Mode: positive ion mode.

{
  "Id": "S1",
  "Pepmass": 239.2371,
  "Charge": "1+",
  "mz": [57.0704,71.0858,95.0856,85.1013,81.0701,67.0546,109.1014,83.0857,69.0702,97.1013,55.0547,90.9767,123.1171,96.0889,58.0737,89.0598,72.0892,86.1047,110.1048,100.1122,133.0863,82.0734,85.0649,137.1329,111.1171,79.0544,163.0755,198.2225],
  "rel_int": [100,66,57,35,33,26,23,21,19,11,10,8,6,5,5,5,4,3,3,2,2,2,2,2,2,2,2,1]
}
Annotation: Composition C16H31O+; not identified further. Class: Fatty Acyls. (p = 1.00). Eluted at 7.0 min.
Assigned peaks: m/z 123.1171 C9H15+ (C7H16O lost); m/z 109.1014 C8H13+ (C8H18O lost); m/z 97.1013 C7H13+ (C9H18O lost); m/z 95.0856 C7H11+ (C9H20O lost); m/z 85.1013 C6H13+ (C10H18O lost); m/z 83.0857 C6H11+ (C10H20O lost); m/z 81.0701 C6H9+ (C10H22O lost); m/z 71.0858 C5H11+ (C11H20O lost); m/z 69.0702 C5H9+ (C11H22O lost); m/z 67.0546 C5H7+ (C11H24O lost); m/z 57.0704 C4H9+ (C12H22O lost); m/z 55.0547 C4H7+ (C12H24O lost)

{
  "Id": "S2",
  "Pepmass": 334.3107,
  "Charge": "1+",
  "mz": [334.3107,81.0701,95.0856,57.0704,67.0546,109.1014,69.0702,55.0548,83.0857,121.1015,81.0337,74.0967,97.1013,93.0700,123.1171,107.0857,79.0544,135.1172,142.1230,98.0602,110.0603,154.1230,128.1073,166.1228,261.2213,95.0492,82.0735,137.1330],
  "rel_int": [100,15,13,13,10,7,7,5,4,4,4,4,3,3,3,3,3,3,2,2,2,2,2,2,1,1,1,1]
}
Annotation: Composition C22H40NO+; not identified further. Class: Fatty Acyls. (p = 1.00). Eluted at 7.0 min.
Assigned peaks: m/z 334.3107 precursor; m/z 261.2213 C18H29O+ (C4H11N lost); m/z 166.1228 C10H16NO+ (C12H24 lost); m/z 154.1230 C9H16NO+ (C13H24 lost); m/z 142.1230 C8H16NO+ (C14H24 lost); m/z 137.1330 C10H17+ (C12H23NO lost); m/z 135.1172 C10H15+ (C12H25NO lost); m/z 128.1073 C7H14NO+; m/z 123.1171 C9H15+; m/z 121.1015 C9H13+; m/z 110.0603 C6H8NO+; m/z 109.1014 C8H13+; m/z 107.0857 C8H11+; m/z 98.0602 C5H8NO+; m/z 97.1013 C7H13+; m/z 95.0856 C7H11+; m/z 95.0492 C6H7O+; m/z 93.0700 C7H9+; m/z 83.0857 C6H11+; m/z 81.0701 C6H9+; m/z 81.0337 C5H5O+; m/z 79.0544 C6H7+; m/z 74.0967 C4H12N+; m/z 69.0702 C5H9+; m/z 67.0546 C5H7+; m/z 57.0704 C4H9+; m/z 55.0548 C4H7+

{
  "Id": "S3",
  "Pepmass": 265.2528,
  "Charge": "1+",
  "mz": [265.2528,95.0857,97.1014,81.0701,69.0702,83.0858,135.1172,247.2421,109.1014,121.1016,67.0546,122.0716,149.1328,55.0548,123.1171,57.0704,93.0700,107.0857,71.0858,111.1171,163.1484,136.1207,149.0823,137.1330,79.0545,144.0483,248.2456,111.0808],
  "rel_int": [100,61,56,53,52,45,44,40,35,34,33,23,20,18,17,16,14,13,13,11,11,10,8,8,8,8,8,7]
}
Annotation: Composition C18H33O+; not identified further. Class: Fatty Acyls. (p = 1.00). Eluted at 7.0 min.
Assigned peaks: m/z 265.2528 precursor; m/z 247.2421 C18H31+ (H2O lost); m/z 163.1484 C12H19+ (C6H14O lost); m/z 149.1328 C11H17+ (C7H16O lost); m/z 137.1330 C10H17+ (C8H16O lost); m/z 135.1172 C10H15+ (C8H18O lost); m/z 123.1171 C9H15+ (C9H18O lost); m/z 121.1016 C9H13+ (C9H20O lost); m/z 111.1171 C8H15+ (C10H18O lost); m/z 111.0808 C7H11O+ (C11H22 lost); m/z 109.1014 C8H13+ (C10H20O lost); m/z 107.0857 C8H11+ (C10H22O lost); m/z 97.1014 C7H13+ (C11H20O lost); m/z 95.0857 C7H11+ (C11H22O lost); m/z 93.0700 C7H9+ (C11H24O lost); m/z 83.0858 C6H11+ (C12H22O lost); m/z 81.0701 C6H9+ (C12H24O lost); m/z 79.0545 C6H7+ (C12H26O lost); m/z 71.0858 C5H11+ (C13H22O lost); m/z 69.0702 C5H9+ (C13H24O lost); m/z 67.0546 C5H7+ (C13H26O lost); m/z 57.0704 C4H9+; m/z 55.0548 C4H7+

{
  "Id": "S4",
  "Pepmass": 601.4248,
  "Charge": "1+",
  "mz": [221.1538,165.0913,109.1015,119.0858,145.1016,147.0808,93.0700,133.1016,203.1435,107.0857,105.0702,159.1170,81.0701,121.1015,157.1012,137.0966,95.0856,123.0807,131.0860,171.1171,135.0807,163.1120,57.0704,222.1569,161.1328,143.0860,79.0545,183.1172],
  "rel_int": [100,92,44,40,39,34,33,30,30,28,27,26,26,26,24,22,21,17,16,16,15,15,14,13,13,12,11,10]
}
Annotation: Composition C40H57O4+; not identified further. Class: Prenol lipids. (p = 1.00). Eluted at 7.0 min.
Assigned peaks: m/z 221.1538 C14H21O2+; m/z 203.1435 C14H19O+; m/z 183.1172 C14H15+; m/z 171.1171 C13H15+; m/z 165.0913 C10H13O2+; m/z 163.1120 C11H15O+; m/z 161.1328 C12H17+; m/z 159.1170 C12H15+; m/z 157.1012 C12H13+; m/z 147.0808 C10H11O+; m/z 145.1016 C11H13+; m/z 143.0860 C11H11+; m/z 137.0966 C9H13O+; m/z 135.0807 C9H11O+; m/z 133.1016 C10H13+; m/z 131.0860 C10H11+; m/z 123.0807 C8H11O+; m/z 121.1015 C9H13+; m/z 119.0858 C9H11+; m/z 109.1015 C8H13+; m/z 107.0857 C8H11+; m/z 105.0702 C8H9+; m/z 95.0856 C7H11+; m/z 93.0700 C7H9+; m/z 81.0701 C6H9+; m/z 79.0545 C6H7+; m/z 57.0704 C4H9+

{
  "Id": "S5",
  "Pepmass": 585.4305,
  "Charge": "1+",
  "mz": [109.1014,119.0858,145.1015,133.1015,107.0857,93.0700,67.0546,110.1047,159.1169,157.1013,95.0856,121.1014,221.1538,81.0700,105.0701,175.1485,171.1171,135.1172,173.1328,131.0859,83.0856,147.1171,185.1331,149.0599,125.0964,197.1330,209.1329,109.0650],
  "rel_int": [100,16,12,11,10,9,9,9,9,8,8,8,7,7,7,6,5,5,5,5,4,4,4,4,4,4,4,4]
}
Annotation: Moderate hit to Antheraxanthin, CC(C=CC=C(C)C=CC1=C(C)CC(O)CC1(C)C)=CC=CC=C(C)C=CC=C(C)C=CC12OC1(C)CC(O)CC2(C)C; C40H56O3 as [M+H]+. The formula is firmer than the structure. Compound class: Lipids and lipid-like molecules > Prenol lipids. Eluted at 7.0 min.
Assigned peaks: m/z 221.1538 C14H21O2+; m/z 209.1329 C16H17+; m/z 197.1330 C15H17+; m/z 185.1331 C14H17+; m/z 175.1485 C13H19+; m/z 173.1328 C13H17+; m/z 171.1171 C13H15+; m/z 159.1169 C12H15+; m/z 157.1013 C12H13+; m/z 147.1171 C11H15+; m/z 145.1015 C11H13+; m/z 135.1172 C10H15+; m/z 133.1015 C10H13+; m/z 131.0859 C10H11+; m/z 121.1014 C9H13+; m/z 119.0858 C9H11+; m/z 109.1014 C8H13+; m/z 107.0857 C8H11+; m/z 105.0701 C8H9+; m/z 95.0856 C7H11+; m/z 93.0700 C7H9+

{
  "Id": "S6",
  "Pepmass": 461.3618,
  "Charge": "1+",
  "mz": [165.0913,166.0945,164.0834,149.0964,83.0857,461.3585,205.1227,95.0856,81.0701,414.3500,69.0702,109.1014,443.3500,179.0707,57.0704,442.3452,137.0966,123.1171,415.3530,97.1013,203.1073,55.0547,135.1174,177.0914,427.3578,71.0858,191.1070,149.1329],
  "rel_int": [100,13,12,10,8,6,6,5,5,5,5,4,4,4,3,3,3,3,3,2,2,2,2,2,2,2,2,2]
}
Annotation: Tentative composition C29H49O4+. Class: Prenol lipids. (p = 0.69). Eluted at 7.0 min.
Assigned peaks: m/z 461.3585 precursor; m/z 205.1227 C13H17O2+; m/z 165.0913 C10H13O2+; m/z 164.0834 C10H12O2+•; m/z 149.0964 C10H13O+; m/z 109.1014 C8H13+; m/z 95.0856 C7H11+; m/z 83.0857 C6H11+; m/z 81.0701 C6H9+; m/z 69.0702 C5H9+
Chance of each structure for C29H48O4 [M+H]+: 13'-carboxy-alpha-tocopherol, Cc1c(C)c2c(c(C)c1O)CCC(C)(CCCC(C)CCCC(C)CCCC(C)C(=O)O)O2, p=30%; other, p=70%

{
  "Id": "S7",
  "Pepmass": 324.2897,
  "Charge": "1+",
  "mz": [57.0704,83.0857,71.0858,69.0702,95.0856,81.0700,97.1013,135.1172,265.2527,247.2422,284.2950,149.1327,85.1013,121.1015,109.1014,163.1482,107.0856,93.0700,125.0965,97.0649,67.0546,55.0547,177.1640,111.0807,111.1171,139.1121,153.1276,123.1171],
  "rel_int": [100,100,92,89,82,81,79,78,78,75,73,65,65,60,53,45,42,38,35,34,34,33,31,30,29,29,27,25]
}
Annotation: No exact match. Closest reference: FA 18:1 amide ([M+H]+ 282.2791), shifted by +42.0106 (+C2H2O). So [M+H]+ of C20H37NO2. Reads as an acetyl group added. The scaffold is a hypothesis. Eluted at 7.1 min.
Assigned peaks: m/z 265.2527 C18H33O+ (C2H5NO lost); m/z 247.2422 C18H31+ (C2H7NO2 lost); m/z 177.1640 C13H21+ (C7H17NO2 lost); m/z 163.1482 C12H19+ (C8H19NO2 lost); m/z 153.1276 C10H17O+ (C10H21NO lost); m/z 149.1327 C11H17+ (C9H21NO2 lost); m/z 139.1121 C9H15O+ (C11H23NO lost); m/z 135.1172 C10H15+ (C10H23NO2 lost); m/z 125.0965 C8H13O+ (C12H25NO lost); m/z 123.1171 C9H15+; m/z 121.1015 C9H13+; m/z 111.1171 C8H15+; m/z 111.0807 C7H11O+; m/z 109.1014 C8H13+; m/z 107.0856 C8H11+; m/z 97.1013 C7H13+; m/z 97.0649 C6H9O+; m/z 95.0856 C7H11+; m/z 93.0700 C7H9+; m/z 85.1013 C6H13+; m/z 83.0857 C6H11+; m/z 81.0700 C6H9+; m/z 71.0858 C5H11+; m/z 69.0702 C5H9+; m/z 67.0546 C5H7+; m/z 57.0704 C4H9+; m/z 55.0547 C4H7+

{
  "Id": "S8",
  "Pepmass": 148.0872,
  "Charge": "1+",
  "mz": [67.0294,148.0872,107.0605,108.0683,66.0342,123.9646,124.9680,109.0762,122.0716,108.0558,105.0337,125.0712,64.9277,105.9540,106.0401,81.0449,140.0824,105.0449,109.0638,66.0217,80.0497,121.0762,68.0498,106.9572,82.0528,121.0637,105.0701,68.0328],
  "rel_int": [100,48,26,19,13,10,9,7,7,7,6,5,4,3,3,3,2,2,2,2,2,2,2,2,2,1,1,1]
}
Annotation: Composition C8H10N3+; not identified further. (p = 1.00). Eluted at 7.1 min.
Assigned peaks: m/z 148.0872 precursor; m/z 122.0716 C6H8N3+ (C2H2 lost); m/z 109.0762 C6H9N2+ (C2HN lost); m/z 108.0683 C6H8N2+•; m/z 108.0558 C5H6N3+ (C3H4 lost); m/z 107.0605 C6H7N2+ (C2H3N lost); m/z 67.0294 C3H3N2+ (C5H7N lost); m/z 66.0342 C4H4N+ (C4H6N2 lost)
Chance of each structure for C8H9N3 [M+H]+: 5,7-dimethylimidazo[1,2-a]pyrimidine, Cc1cc(C)n2ccnc2n1, p=19%; other, p=81%

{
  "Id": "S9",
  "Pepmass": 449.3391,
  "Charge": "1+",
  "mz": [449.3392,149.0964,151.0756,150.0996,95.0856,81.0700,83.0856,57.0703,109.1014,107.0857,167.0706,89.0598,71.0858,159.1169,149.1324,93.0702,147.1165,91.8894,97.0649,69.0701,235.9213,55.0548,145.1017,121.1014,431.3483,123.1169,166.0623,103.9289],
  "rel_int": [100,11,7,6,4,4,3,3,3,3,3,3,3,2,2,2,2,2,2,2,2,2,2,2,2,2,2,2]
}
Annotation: Likely formula C29H46O2 ([M+Na]+, ion C29H46NaO2+). Class: Steroids and steroid derivatives. This ion alone may not settle the call. (p = 0.90). Eluted at 7.2 min.
Assigned peaks: m/z 449.3392 precursor; m/z 159.1169 C12H15+; m/z 151.0756 C9H11O2+; m/z 149.1324 C11H17+; m/z 149.0964 C10H13O+; m/z 147.1165 C11H15+; m/z 145.1017 C11H13+; m/z 123.1169 C9H15+; m/z 121.1014 C9H13+; m/z 109.1014 C8H13+; m/z 107.0857 C8H11+; m/z 97.0649 C6H9O+; m/z 95.0856 C7H11+; m/z 93.0702 C7H9+; m/z 83.0856 C6H11+; m/z 81.0700 C6H9+; m/z 71.0858 C5H11+; m/z 69.0701 C5H9+; m/z 57.0703 C4H9+; m/z 55.0548 C4H7+

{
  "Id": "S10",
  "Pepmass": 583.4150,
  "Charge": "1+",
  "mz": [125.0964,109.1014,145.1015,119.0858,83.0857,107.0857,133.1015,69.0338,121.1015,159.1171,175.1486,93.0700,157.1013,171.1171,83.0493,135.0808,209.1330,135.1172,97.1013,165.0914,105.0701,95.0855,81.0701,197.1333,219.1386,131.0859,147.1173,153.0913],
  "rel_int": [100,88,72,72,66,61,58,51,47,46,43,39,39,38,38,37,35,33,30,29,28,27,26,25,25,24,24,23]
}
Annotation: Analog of Astaxanthin (CC(C=CC=C(C)C=CC1C(C)C(=O)C(=O)CC1(C)C)=CC=CC=C(C)C=CC=C(C)C=CC1C(C)C(=O)C(=O)CC1(C)C); mass difference -13.9793, +H2 -O. So [M+H]+ of C40H54O3. The link is tentative. Eluted at 7.2 min.
Assigned peaks: m/z 209.1330 C16H17+; m/z 197.1333 C15H17+; m/z 175.1486 C13H19+; m/z 171.1171 C13H15+; m/z 159.1171 C12H15+; m/z 157.1013 C12H13+; m/z 147.1173 C11H15+; m/z 145.1015 C11H13+; m/z 135.1172 C10H15+; m/z 135.0808 C9H11O+; m/z 133.1015 C10H13+; m/z 131.0859 C10H11+; m/z 125.0964 C8H13O+; m/z 121.1015 C9H13+; m/z 119.0858 C9H11+; m/z 109.1014 C8H13+; m/z 107.0857 C8H11+; m/z 105.0701 C8H9+; m/z 97.1013 C7H13+; m/z 95.0855 C7H11+; m/z 93.0700 C7H9+; m/z 83.0857 C6H11+; m/z 81.0701 C6H9+

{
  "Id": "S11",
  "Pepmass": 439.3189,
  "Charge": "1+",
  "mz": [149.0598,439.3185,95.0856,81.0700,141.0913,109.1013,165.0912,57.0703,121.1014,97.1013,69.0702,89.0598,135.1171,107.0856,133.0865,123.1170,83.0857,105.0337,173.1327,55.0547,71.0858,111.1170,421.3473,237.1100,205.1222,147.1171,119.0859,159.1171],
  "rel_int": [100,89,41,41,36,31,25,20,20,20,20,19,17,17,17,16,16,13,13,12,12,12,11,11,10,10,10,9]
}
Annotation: Composition C27H44NaO3+; not identified further. This ion alone may not settle the call. (p = 0.94). Eluted at 7.2 min.
Assigned peaks: m/z 439.3185 precursor; m/z 205.1222 C13H17O2+; m/z 173.1327 C13H17+; m/z 165.0912 C10H13O2+; m/z 159.1171 C12H15+; m/z 149.0598 C9H9O2+; m/z 147.1171 C11H15+; m/z 141.0913 C8H13O2+; m/z 135.1171 C10H15+; m/z 123.1170 C9H15+; m/z 121.1014 C9H13+; m/z 119.0859 C9H11+; m/z 111.1170 C8H15+; m/z 109.1013 C8H13+; m/z 107.0856 C8H11+; m/z 105.0337 C7H5O+; m/z 97.1013 C7H13+; m/z 95.0856 C7H11+; m/z 83.0857 C6H11+; m/z 81.0700 C6H9+; m/z 71.0858 C5H11+; m/z 69.0702 C5H9+; m/z 57.0703 C4H9+; m/z 55.0547 C4H7+

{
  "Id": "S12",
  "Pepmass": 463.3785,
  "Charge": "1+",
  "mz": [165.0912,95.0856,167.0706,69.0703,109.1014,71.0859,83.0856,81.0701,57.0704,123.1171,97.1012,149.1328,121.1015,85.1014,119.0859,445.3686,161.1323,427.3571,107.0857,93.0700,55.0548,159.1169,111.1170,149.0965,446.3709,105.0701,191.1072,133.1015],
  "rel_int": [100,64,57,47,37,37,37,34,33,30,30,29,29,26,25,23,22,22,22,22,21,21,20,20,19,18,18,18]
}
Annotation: Likely formula C29H50O4 ([M+H]+, ion C29H51O4+). (p = 0.89). Eluted at 7.2 min.
Assigned peaks: m/z 445.3686 C29H49O3+ (H2O lost); m/z 427.3571 C29H47O2+ (2 H2O lost); m/z 191.1072 C12H15O2+; m/z 167.0706 C9H11O3+; m/z 165.0912 C10H13O2+; m/z 161.1323 C12H17+; m/z 159.1169 C12H15+; m/z 149.1328 C11H17+; m/z 149.0965 C10H13O+; m/z 133.1015 C10H13+; m/z 123.1171 C9H15+; m/z 121.1015 C9H13+; m/z 119.0859 C9H11+; m/z 111.1170 C8H15+; m/z 109.1014 C8H13+; m/z 107.0857 C8H11+; m/z 105.0701 C8H9+; m/z 97.1012 C7H13+; m/z 95.0856 C7H11+; m/z 93.0700 C7H9+; m/z 85.1014 C6H13+; m/z 83.0856 C6H11+; m/z 81.0701 C6H9+; m/z 71.0859 C5H11+; m/z 69.0703 C5H9+; m/z 57.0704 C4H9+; m/z 55.0548 C4H7+
Chance of each structure for C29H50O4 [M+H]+: CC(=O)C12OC(C)(CCCC(C)CCCC(C)CCCC(C)C)CCC1(O)C(=O)C(C)=C2C, p=8%; CC1=C(C)C(=O)C2(CCC(C)(O)CCCC(C)CCCC(C)CCCC(C)C)OC2(C)C1=O, p=7%; CC1=C(C)C(=O)C(CCC(C)(O)CCCC(C)CCCC(C)CCCC(C)CO)=C(C)C1=O, p=5%; Alpha-Tocospiro A, CC(=O)C1(O)C(C)=C(C)C(=O)C12CCC(C)(CCCC(C)CCCC(C)CCCC(C)C)O2, p=4%; other, p=76%

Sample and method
Organism or sample type: Homo sapiens
MS platform: Q Exactive
Study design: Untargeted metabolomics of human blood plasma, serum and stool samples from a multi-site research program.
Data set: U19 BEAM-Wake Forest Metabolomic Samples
Keywords: Serum, Plasma, Fecal
Repository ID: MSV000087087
